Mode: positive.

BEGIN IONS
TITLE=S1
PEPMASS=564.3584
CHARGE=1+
89.0603 100 C4H9O2+
133.0862 62 C6H13O3+
177.1125 23 C8H17O4+
547.3349 13 C24H51O13+ (loss of NH3)
87.0446 12 C4H7O2+
136.0619 5
84.0814 4
221.1379 4
283.1740 3
131.0708 3 C6H11O3+
END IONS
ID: Tentative: dodecaethylene glycol (C24H50O13, [M+NH4]+), OCCOCCOCCOCCOCCOCCOCCOCCOCCOCCOCCOCCO, or a close isomer. Eluted at 2.3 min.

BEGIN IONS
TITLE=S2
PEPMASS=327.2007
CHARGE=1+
89.0603 100 C4H9O2+
133.0862 51 C6H13O3+
327.2017 13 precursor
177.1123 12 C8H17O4+
247.1192 5 C11H19O6+ (loss of C3H12O2)
END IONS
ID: The ion is C14H31O8+. Likely class: Organooxygen compounds. (p = 1.00). Eluted at 2.2 min.

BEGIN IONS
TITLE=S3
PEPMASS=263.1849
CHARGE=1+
111.0808 100 C7H11O+
93.0704 26 C7H9+
81.0706 23 C6H9+
135.1016 21 C6H15O3+
99.0809 14 C6H11O+
91.0547 10 C7H7+
69.0705 10 C5H9+
95.0861 9 C7H11+
117.0913 8 C6H13O2+
67.0549 7 C5H7+
END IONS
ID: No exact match. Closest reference: 2,2'-(Oxydimethanediyl)bis(2-ethylpropane-1,3-diol), CCC(CO)(CO)COCC(CC)(CO)CO ([M+H]+ 251.1853), shifted by +12.0000 (+C). Likely C13H26O5, observed as [M+H]+. Treat the relationship as a lead only. Eluted at 2.2 min.

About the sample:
Instrument: Q Exactive Plus
Sample: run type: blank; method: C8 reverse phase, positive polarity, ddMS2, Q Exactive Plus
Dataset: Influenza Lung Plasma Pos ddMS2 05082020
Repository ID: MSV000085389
